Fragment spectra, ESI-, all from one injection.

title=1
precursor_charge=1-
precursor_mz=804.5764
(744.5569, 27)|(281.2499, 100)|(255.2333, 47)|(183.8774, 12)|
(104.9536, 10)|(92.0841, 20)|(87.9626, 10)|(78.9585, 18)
PC 16:0_18:1, C42H82NO8P, [M+HCOO]-; phosphatidylcholine by its class-specific fragments. tR 13.2 min. Energy setting: 40.
Annotated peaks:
- 78.9585 O3P-
- 255.2333 C16H31O2-
- 744.5569 C41H79NO8P- loss of C2H4O2

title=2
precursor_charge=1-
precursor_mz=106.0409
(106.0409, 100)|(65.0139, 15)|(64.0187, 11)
Ion C5H4N3-, likely [M-H]- of C5H5N3; structure open. (p = 0.98). tR 13.2 min. Energy setting: 40.
Candidates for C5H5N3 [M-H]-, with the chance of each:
- 2-(1-aminoethylidene)propanedinitrile, CC(N)=C(C#N)C#N (6%)
- CC(CC#N)=NC#N (in silico) (5%)
- not listed (89%)
Annotated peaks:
- 64.0187 C4H2N- loss of CH2N2
- 65.0139 C3HN2- loss of C2H3N
- 106.0409 precursor

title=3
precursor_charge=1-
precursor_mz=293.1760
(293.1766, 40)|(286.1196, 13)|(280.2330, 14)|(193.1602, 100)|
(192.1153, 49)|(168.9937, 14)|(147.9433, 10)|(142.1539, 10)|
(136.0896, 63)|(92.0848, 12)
Ion C17H25O4-, likely [M-H]- of C17H26O4; structure open. (p = 0.94). tR 13.3 min. Energy setting: 40.
Annotated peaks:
- 136.0896 C9H12O-•
- 192.1153 C12H16O2-•
- 193.1602 C13H21O-
- 293.1766 precursor

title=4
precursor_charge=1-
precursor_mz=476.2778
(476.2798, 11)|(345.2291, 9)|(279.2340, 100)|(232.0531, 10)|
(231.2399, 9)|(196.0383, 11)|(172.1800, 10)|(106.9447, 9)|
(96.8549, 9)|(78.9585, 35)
Level 3: LPE 18:2 | C23H44NO7P | [M-H]-. tR 13.3 min. Energy setting: 40.
Annotated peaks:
- 78.9585 O3P-
- 196.0383 C5H11NO5P-
- 279.2340 C18H31O2-
- 476.2798 precursor

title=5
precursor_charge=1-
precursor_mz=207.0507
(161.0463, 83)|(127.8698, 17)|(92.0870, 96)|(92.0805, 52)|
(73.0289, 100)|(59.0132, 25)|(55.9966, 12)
Composition C7H11O7-; not identified further. (p = 0.95). tR 13.3 min. Energy setting: 40.
Annotated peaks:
- 59.0132 C2H3O2-
- 73.0289 C3H5O2-
- 161.0463 C6H9O5- loss of CH2O2

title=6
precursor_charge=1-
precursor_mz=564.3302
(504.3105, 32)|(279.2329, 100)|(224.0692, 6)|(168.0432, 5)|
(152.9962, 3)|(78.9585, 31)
LPC 18:2, C26H50NO7P, [M+HCOO]-; lysophosphatidylcholine by its class-specific fragments. Double-bond position and branching are not determined. tR 13.3 min. Energy setting: 40.
Annotated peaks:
- 78.9585 O3P-
- 168.0432 C4H11NO4P-
- 224.0692 C7H15NO5P-
- 279.2329 C18H31O2-
- 504.3105 C25H47NO7P- loss of C2H4O2

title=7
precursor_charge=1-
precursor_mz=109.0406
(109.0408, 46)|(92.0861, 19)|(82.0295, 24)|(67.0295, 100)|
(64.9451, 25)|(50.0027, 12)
Ion C5H5N2O-, likely [M-H]- of C5H6N2O; structure open. (p = 0.97). tR 13.3 min. Energy setting: 40.
Candidates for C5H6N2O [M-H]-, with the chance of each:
- N-[(Z)-2-cyanoethenyl]acetamide, CC(=O)NC=CC#N (43%)
- N-(1-cyanoethenyl)acetamide, C=C(C#N)NC(C)=O (8%)
- not listed (49%)
Annotated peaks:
- 50.0027 C3N- loss of C2H5NO
- 67.0295 C3H3N2- loss of C2H2O
- 82.0295 C4H4NO- loss of HCN
- 109.0408 precursor

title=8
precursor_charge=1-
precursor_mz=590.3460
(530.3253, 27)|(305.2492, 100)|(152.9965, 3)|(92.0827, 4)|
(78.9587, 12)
[M+HCOO]- of LPC 20:3, C28H52NO7P (rule-based lipid annotation). tR 13.3 min. Energy setting: 40.
Annotated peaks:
- 78.9587 O3P-
- 305.2492 C20H33O2-
- 530.3253 C27H49NO7P- loss of C2H4O2

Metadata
Organism or sample type: Canis lupus familiaris
MS platform: Thermo Q Exactive Orbitrap
Preparation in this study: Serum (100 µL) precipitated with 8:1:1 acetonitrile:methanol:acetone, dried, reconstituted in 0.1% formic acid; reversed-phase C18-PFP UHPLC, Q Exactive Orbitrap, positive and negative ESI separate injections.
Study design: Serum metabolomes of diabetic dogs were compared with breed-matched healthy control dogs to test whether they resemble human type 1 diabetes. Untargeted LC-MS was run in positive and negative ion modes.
Material: serum
Sample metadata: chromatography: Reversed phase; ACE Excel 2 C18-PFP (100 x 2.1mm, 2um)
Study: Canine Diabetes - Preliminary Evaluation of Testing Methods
